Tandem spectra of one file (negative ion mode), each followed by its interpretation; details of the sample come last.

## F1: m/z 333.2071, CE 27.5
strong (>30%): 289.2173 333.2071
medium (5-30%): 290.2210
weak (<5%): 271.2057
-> The ion is C20H29O4-. Confidence 1.00.
Assigned peaks: 333.2071 = C20H29O4- (precursor) | 289.2173 = C19H29O2- loss of CO2

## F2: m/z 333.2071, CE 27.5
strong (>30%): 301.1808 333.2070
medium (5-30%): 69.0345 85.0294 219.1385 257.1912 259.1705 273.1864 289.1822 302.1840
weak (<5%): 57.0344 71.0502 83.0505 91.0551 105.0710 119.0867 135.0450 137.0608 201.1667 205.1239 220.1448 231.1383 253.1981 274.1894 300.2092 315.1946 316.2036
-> The ion is C20H29O4-. Confidence 1.00.
Assigned peaks: 333.2070 = C20H29O4- (precursor) | 301.1808 = C19H25O3- loss of CH4O | 289.1822 = C18H25O3- loss of C2H4O | 273.1864 = C18H25O2- loss of C2H4O2 | 259.1705 = C17H23O2- loss of C3H6O2 | 257.1912 = C18H25O- loss of C2H4O3 | 219.1385 = C14H19O2- | 205.1239 = C13H17O2- | 137.0608 = C8H9O2- | 85.0294 = C4H5O2- | 69.0345 = C4H5O- | 57.0344 = C3H5O-

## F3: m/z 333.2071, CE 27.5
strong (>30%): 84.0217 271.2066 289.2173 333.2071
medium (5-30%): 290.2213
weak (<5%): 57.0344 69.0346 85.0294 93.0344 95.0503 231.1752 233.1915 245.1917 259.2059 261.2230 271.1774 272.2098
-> The ion is C20H29O4-. Confidence 1.00.
Assigned peaks: 333.2071 = C20H29O4- (precursor) | 289.2173 = C19H29O2- loss of CO2 | 271.2066 = C19H27O- loss of CH2O3 | 261.2230 = C18H29O- loss of C2O3 | 95.0503 = C6H7O- | 85.0294 = C4H5O2-

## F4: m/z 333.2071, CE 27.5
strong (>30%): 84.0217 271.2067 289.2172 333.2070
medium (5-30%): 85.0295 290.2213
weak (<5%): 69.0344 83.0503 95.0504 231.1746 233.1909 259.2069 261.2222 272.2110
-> The ion is C20H29O4-. Confidence 1.00.
Assigned peaks: 333.2070 = C20H29O4- (precursor) | 289.2172 = C19H29O2- loss of CO2 | 271.2067 = C19H27O- loss of CH2O3 | 261.2222 = C18H29O- loss of C2O3 | 95.0504 = C6H7O- | 85.0295 = C4H5O2- | 83.0503 = C5H7O-

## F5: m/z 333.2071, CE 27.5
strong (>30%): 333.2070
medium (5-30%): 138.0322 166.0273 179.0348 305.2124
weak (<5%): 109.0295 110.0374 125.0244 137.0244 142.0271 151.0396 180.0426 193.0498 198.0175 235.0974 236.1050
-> The ion is C20H29O4-. Class: Organooxygen compounds. Confidence 1.00.
Assigned peaks: 333.2070 = C20H29O4- (precursor) | 305.2124 = C19H29O3- loss of CO | 236.1050 = C13H16O4-• | 235.0974 = C13H15O4- loss of C7H14 | 180.0426 = C9H8O4-• | 179.0348 = C9H7O4- | 166.0273 = C8H6O4-• | 151.0396 = C8H7O3- | 142.0271 = C6H6O4-• | 138.0322 = C7H6O3-• | 137.0244 = C7H5O3- | 125.0244 = C6H5O3- | 110.0374 = C6H6O2-• | 109.0295 = C6H5O2-

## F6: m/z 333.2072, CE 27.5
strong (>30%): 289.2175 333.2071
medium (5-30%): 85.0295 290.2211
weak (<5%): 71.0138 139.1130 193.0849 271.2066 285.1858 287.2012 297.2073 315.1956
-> The ion is C20H29O4-. Confidence 1.00.
Assigned peaks: 333.2071 = C20H29O4- (precursor) | 289.2175 = C19H29O2- loss of CO2 | 271.2066 = C19H27O- loss of CH2O3 | 139.1130 = C9H15O- | 85.0295 = C4H5O2- | 71.0138 = C3H3O2-

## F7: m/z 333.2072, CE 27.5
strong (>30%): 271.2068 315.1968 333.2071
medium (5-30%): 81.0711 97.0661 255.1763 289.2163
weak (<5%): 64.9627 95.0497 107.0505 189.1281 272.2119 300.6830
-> The ion is C20H29O4-. Confidence 1.00.
Assigned peaks: 333.2071 = C20H29O4- (precursor) | 315.1968 = C20H27O3- loss of H2O | 271.2068 = C19H27O- loss of CH2O3 | 255.1763 = C18H23O- loss of C2H6O3 | 189.1281 = C13H17O- | 107.0505 = C7H7O- | 97.0661 = C6H9O- | 95.0497 = C6H7O- | 81.0711 = C6H9-

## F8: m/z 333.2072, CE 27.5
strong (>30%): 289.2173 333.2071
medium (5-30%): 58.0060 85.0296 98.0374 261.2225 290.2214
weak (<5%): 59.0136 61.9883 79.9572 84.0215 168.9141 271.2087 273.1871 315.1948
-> The ion is C20H29O4-. Confidence 1.00.
Assigned peaks: 333.2071 = C20H29O4- (precursor) | 289.2173 = C19H29O2- loss of CO2 | 261.2225 = C18H29O- loss of C2O3 | 85.0296 = C4H5O2-

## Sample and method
Organism listed for the study: Sagittaria trifolia
Acquired on: Q Exactive
Title: Reference metabolome of Sagittaria trifolia, several tissues, redundant spectra removed
